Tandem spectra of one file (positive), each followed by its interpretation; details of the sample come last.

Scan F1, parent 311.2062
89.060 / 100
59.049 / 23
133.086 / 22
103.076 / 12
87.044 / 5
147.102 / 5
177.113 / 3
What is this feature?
Assigned ions: 147.102 C7H15O3+, 133.086 C6H13O3+, 103.076 C5H11O2+, 89.060 C4H9O2+, 87.044 C4H7O2+, 59.049 C3H7O+. Likely formula C14H30O7 ([M+H]+, ion C14H31O7+). Likely class: Organooxygen compounds. tR 12.6 min.
Structure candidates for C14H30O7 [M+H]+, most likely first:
  CC(O)COC(C)COCCOCCOCCOCCO (in silico) (0.08)
  CC(CO)OCC(C)OCCOCCOCCOCCO (in silico) (0.07)
  CC(O)COCCOCCOCCOCCOCC(C)O (in silico) (0.03)
  other (0.82)

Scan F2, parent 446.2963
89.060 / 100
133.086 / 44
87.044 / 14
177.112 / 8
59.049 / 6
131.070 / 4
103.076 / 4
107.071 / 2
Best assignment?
Likely formula C19H40O10 ([M+NH4]+, ion C19H44NO10+). Likely class: Organooxygen compounds. tR 12.7 min.
Structure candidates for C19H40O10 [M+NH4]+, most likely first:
  nonaethylene glycol monomethyl ether, COCCOCCOCCOCCOCCOCCOCCOCCOCCO (0.30)
  OCCOCCOCCCOCCOCCOCCOCCOCCOCCO (in silico) (0.03)
  other (0.67)

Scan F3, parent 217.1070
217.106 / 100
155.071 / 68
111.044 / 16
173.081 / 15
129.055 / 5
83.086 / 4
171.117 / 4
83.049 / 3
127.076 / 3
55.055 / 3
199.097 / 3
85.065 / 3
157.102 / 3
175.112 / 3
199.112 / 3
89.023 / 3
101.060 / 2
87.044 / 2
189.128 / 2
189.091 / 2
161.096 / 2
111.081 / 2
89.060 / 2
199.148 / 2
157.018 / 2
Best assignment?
No confident match or formula. tR 12.8 min.

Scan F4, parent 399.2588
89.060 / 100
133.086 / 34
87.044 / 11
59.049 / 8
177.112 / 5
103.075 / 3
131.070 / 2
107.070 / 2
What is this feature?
Assigned ions: 133.086 C6H13O3+, 89.060 C4H9O2+, 87.044 C4H7O2+, 59.049 C3H7O+. Likely formula C18H38O9 ([M+H]+, ion C18H39O9+). Likely class: Organooxygen compounds. tR 13.2 min.

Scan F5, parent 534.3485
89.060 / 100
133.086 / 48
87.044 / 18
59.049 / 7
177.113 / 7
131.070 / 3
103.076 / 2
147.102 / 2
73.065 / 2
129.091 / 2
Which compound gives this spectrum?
Fragments: 177.113 C8H17O4+, 133.086 C6H13O3+, 89.060 C4H9O2+, 87.044 C4H7O2+, 59.049 C3H7O+. Likely formula C23H48O12 ([M+NH4]+, ion C23H52NO12+). Likely class: Organooxygen compounds. tR 13.2 min.
Structure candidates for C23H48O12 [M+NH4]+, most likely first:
  CC(O)COCCOCCOCCOCCOCCOCCOCCOCCOCCOCCO (0.30)
  COCCOCCOCCOCCOCCOCCOCCOCCOCCOCCOCCO (0.28)
  OCCCOCCOCCOCCOCCOCCOCCOCCOCCOCCOCCO (0.12)
  CC(CO)OCCOCCOCCOCCOCCOCCOCCOCCOCCOCCO (in silico) (0.03)
  other (0.27)

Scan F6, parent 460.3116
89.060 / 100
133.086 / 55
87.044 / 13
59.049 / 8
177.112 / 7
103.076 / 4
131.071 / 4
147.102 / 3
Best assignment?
Assigned ions: 133.086 C6H13O3+, 89.060 C4H9O2+, 87.044 C4H7O2+, 59.049 C3H7O+. Likely formula C20H42O10 ([M+NH4]+, ion C20H46NO10+). Likely class: Organooxygen compounds. tR 13.4 min.
Structure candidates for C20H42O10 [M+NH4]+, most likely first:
  CC(O)COC(C)COCCOCCOCCOCCOCCOCCOCCO (in silico) (0.09)
  CC(CO)OCC(C)OCCOCCOCCOCCOCCOCCOCCO (in silico) (0.06)
  other (0.85)

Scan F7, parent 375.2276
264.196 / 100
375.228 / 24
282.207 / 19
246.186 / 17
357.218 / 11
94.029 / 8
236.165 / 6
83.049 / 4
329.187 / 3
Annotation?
Level 4: C21H30N2O4 | [M+H]+. tR 13.4 min.

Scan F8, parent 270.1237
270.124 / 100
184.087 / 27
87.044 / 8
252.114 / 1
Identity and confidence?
Peaks explained: 184.087 C11H10N3+, 87.044 C4H7O2+. Likely formula C15H15N3O2 ([M+H]+, ion C15H16N3O2+). tR 13.4 min.

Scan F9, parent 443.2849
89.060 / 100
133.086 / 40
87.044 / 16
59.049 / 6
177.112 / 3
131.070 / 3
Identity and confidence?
Assigned ions: 133.086 C6H13O3+, 89.060 C4H9O2+, 87.044 C4H7O2+, 59.049 C3H7O+. Likely formula C20H42O10 ([M+H]+, ion C20H43O10+). Likely class: Organooxygen compounds. tR 13.5 min.

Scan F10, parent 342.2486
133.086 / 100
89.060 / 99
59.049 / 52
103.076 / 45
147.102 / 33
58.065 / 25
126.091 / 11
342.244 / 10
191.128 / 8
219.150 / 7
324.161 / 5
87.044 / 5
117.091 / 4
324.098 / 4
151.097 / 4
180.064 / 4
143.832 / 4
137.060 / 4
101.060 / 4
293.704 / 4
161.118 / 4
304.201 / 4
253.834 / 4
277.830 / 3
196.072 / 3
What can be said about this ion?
Peaks explained: 147.102 C7H15O3+, 133.086 C6H13O3+, 103.076 C5H11O2+, 89.060 C4H9O2+, 87.044 C4H7O2+, 59.049 C3H7O+. Composition C15H36NO7+; not identified further. Likely class: Organooxygen compounds. tR 13.5 min.

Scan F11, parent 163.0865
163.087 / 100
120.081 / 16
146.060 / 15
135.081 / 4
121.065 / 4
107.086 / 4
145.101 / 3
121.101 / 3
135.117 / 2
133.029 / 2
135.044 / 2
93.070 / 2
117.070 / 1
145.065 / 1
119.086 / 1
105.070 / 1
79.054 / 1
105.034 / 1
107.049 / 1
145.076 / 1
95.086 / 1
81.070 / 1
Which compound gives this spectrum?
Peaks explained: 146.060 C9H8NO+, 121.065 C8H9O+, 120.081 C8H10N+. Composition C9H11N2O+; not identified further. tR 13.7 min.

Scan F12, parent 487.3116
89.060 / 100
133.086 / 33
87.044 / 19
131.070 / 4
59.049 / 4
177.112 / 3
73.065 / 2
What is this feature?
Fragment formulas: 133.086 C6H13O3+, 131.070 C6H11O3+, 89.060 C4H9O2+, 87.044 C4H7O2+. Composition C22H47O11+; not identified further. Likely class: Organooxygen compounds. tR 13.8 min.

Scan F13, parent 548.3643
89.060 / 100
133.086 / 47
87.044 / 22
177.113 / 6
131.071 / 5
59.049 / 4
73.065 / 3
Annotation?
Peaks explained: 133.086 C6H13O3+, 89.060 C4H9O2+. Likely formula C24H50O12 ([M+NH4]+, ion C24H54NO12+). Likely class: Organooxygen compounds. tR 14.0 min.
Structure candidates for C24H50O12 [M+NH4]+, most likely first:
  CCOCCOCCOCCOCCOCCOCCOCCOCCOCCOCCOCCO (in silico) (0.13)
  other (0.87)

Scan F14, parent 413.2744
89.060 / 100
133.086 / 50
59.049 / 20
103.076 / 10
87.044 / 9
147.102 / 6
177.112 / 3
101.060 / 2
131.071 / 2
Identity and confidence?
Peaks explained: 133.086 C6H13O3+, 89.060 C4H9O2+, 59.049 C3H7O+. Likely formula C19H40O9 ([M+H]+, ion C19H41O9+). Likely class: Organooxygen compounds. tR 14.0 min.

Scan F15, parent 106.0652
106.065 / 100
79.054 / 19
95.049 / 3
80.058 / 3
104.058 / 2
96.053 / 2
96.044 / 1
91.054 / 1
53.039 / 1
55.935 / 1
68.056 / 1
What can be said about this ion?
Fragment formulas: 79.054 C6H7+, 53.039 C4H5+. Composition C7H8N+; not identified further. tR 14.1 min.

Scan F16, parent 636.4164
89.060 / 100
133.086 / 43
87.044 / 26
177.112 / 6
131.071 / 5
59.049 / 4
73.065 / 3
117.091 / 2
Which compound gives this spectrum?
Assigned ions: 177.112 C8H17O4+, 133.086 C6H13O3+, 89.060 C4H9O2+, 87.044 C4H7O2+. Likely formula C28H58O14 ([M+NH4]+, ion C28H62NO14+). Likely class: Organooxygen compounds. tR 14.1 min.
Structure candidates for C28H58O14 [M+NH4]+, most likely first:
  CCOCCOCCOCCOCCOCCOCCOCCOCCOCCOCCOCCOCCOCCO (0.19)
  OCCOCCOCCOCCOCCOCCOCCCCOCCOCCOCCOCCOCCOCCO (in silico) (0.13)
  other (0.68)

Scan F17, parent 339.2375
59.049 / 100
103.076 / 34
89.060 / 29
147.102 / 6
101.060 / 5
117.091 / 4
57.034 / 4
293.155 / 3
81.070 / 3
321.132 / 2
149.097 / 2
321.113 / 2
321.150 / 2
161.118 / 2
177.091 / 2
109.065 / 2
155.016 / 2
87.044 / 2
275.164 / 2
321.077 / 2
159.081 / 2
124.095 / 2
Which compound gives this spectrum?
Main product ions: 103.076 C5H11O2+, 59.049 C3H7O+. Likely formula C16H34O7 ([M+H]+, ion C16H35O7+). Likely class: Organooxygen compounds. tR 14.3 min.

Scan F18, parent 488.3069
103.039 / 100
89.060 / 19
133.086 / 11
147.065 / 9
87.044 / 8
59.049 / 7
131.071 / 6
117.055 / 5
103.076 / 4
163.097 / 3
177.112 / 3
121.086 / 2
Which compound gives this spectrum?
Fragment formulas: 103.039 C4H7O3+, 89.060 C4H9O2+. Likely formula C21H42O11 ([M+NH4]+, ion C21H46NO11+). Likely class: Carboxylic acids and derivatives. tR 14.4 min.
Structure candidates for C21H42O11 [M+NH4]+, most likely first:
  CC(C)(C)OC(=O)COCCOCCOCCOCCOCCOCCOCCOCO (in silico) (0.15)
  CCOC(=O)COCCOCCOCCOCCOCCOCCOCCOCCOC (0.04)
  other (0.81)

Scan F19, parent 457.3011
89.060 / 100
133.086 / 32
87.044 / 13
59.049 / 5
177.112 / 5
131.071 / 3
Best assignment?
Fragments: 133.086 C6H13O3+, 89.060 C4H9O2+, 87.044 C4H7O2+, 59.049 C3H7O+. Composition C21H45O10+; not identified further. Likely class: Organooxygen compounds. tR 14.4 min.

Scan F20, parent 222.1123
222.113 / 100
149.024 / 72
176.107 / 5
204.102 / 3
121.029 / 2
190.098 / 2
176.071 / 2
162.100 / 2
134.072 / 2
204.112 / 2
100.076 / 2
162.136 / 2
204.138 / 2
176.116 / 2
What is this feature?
Assigned ions: 176.107 C11H14NO+, 149.024 C8H5O3+. Composition C12H16NO3+; not identified further. tR 14.5 min.

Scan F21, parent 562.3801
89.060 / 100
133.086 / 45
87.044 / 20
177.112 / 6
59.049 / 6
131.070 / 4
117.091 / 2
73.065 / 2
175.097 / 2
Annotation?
Fragments: 133.086 C6H13O3+, 89.060 C4H9O2+, 87.044 C4H7O2+. Likely formula C25H52O12 ([M+NH4]+, ion C25H56NO12+). Likely class: Organooxygen compounds. tR 14.6 min.
Structure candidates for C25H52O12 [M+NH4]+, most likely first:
  CC(C)OCCOCCOCCOCCOCCOCCOCCOCCOCCOCCOCCO (0.06)
  CCOCCOCCOCCOCCOCCOCCOCCOCCOCCOCCOCCOC (0.05)
  CC(COCCOCCOCCOCCOCCO)OCC(C)OCC(C)OCCOCCOCCO (in silico) (0.04)
  other (0.85)

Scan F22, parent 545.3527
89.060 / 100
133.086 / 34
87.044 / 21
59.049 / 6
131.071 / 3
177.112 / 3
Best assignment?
Peaks explained: 133.086 C6H13O3+, 89.060 C4H9O2+, 87.044 C4H7O2+. Composition C25H53O12+; not identified further. Likely class: Organooxygen compounds. tR 14.6 min.

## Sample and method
Instrument: Q Exactive HF
Study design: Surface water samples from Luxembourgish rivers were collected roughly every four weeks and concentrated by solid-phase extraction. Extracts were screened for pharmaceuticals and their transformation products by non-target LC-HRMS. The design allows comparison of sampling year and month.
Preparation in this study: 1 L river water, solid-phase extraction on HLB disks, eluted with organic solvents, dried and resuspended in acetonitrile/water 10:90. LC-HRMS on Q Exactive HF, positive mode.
Method: LC-HRMS Q Exactive HF, positive mode
Extract: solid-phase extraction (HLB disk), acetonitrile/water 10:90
Material: river surface water
Setting: river, Luxembourg monitoring
Title: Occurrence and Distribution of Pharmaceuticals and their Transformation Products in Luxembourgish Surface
